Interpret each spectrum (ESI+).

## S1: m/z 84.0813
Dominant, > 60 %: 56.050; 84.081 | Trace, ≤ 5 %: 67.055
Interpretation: The ion is C5H10N+. Confidence 0.91. RT = 133 s.
Annotated peaks: 56.050 = C3H6N+ loss of C2H4; 84.081 = C5H10N+ precursor
Structure candidates for C5H9N [M+H]+, most likely first: 0.16 Pentanenitrile, CCCCC#N; 0.04 2-methyl-3-methylideneazetidine, C=C1CNC1C; 0.80 none of these

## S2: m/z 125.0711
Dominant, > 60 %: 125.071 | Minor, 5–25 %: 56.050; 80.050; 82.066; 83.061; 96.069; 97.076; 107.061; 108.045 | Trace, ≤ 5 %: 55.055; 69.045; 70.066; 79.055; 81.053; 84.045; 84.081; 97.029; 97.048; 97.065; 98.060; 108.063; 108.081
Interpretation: The ion is C6H9N2O+. Confidence 1.00. RT = 146 s.
Annotated peaks: 55.055 = C4H7+ loss of C2H2N2O; 56.050 = C3H6N+ loss of C3H3NO; 69.045 = C3H5N2+ loss of C3H4O; 70.066 = C4H8N+ loss of C2HNO; 80.050 = C5H6N+ loss of CH3NO; 82.066 = C5H8N+ loss of HNCO; 83.061 = C4H7N2+ loss of C2H2O; 84.045 = C4H6NO+ loss of C2H3N; 97.076 = C5H9N2+ loss of CO; 98.060 = C5H8NO+ loss of HCN; 107.061 = C6H7N2+ loss of H2O; 108.045 = C6H6NO+ loss of NH3; 125.071 = C6H9N2O+ precursor

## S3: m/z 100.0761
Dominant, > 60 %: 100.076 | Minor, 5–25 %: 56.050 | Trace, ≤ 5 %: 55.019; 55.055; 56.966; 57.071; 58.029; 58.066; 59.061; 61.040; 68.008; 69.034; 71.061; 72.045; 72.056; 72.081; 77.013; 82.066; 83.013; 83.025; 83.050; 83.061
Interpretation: The ion is C5H10NO+. Confidence 1.00. RT = 143 s.
Annotated peaks: 55.019 = C3H3O+ loss of C2H7N; 55.055 = C4H7+ loss of CH3NO; 56.050 = C3H6N+ loss of C2H4O; 57.071 = C4H9+ loss of HNCO; 58.029 = C2H4NO+ loss of C3H6; 58.066 = C3H8N+ loss of C2H2O; 69.034 = C4H5O+ loss of CH5N; 72.045 = C3H6NO+ loss of C2H4; 72.081 = C4H10N+ loss of CO; 82.066 = C5H8N+ loss of H2O; 83.050 = C5H7O+ loss of NH3; 100.076 = C5H10NO+ precursor

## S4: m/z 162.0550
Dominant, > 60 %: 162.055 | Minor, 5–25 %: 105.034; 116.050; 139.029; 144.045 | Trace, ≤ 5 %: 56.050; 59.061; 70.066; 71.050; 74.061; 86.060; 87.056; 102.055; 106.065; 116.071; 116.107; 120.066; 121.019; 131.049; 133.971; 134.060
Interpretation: C9H8NO2+; most likely C9H7NO2 as [M+H]+. No structure assigned. Confidence 0.96. RT = 139 s.
Annotated peaks: 105.034 = C7H5O+ loss of C2H3NO; 106.065 = C7H8N+ loss of C2O2; 116.050 = C8H6N+ loss of CH2O2; 134.060 = C8H8NO+ loss of CO; 144.045 = C9H6NO+ loss of H2O; 162.055 = C9H8NO2+ precursor

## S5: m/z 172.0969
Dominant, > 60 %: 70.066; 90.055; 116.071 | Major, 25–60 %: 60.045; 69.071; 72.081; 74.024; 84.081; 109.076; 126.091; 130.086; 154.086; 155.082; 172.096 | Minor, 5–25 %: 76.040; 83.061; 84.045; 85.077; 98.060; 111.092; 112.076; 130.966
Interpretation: C8H14NO3+; most likely C8H13NO3 as [M+H]+. No structure assigned. Confidence 0.85. RT = 135 s.
Annotated peaks: 60.045 = C2H6NO+; 69.071 = C5H9+; 70.066 = C4H8N+; 72.081 = C4H10N+; 74.024 = C2H4NO2+ loss of C6H10O; 76.040 = C2H6NO2+ loss of C6H8O; 84.045 = C4H6NO+ loss of C4H8O2; 84.081 = C5H10N+ loss of C3H4O3; 90.055 = C3H8NO2+ loss of C5H6O; 98.060 = C5H8NO+ loss of C3H6O2; 112.076 = C6H10NO+ loss of C2H4O2; 116.071 = C5H10NO2+ loss of C3H4O; 126.091 = C7H12NO+ loss of CH2O2; 130.086 = C6H12NO2+ loss of C2H2O; 154.086 = C8H12NO2+ loss of H2O; 172.096 = C8H14NO3+ precursor

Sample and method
Mass spectrometer: Q Exactive Plus
Sample: method: positive mode, Q Exactive Plus; material: carnitine standard; run type: standard
Data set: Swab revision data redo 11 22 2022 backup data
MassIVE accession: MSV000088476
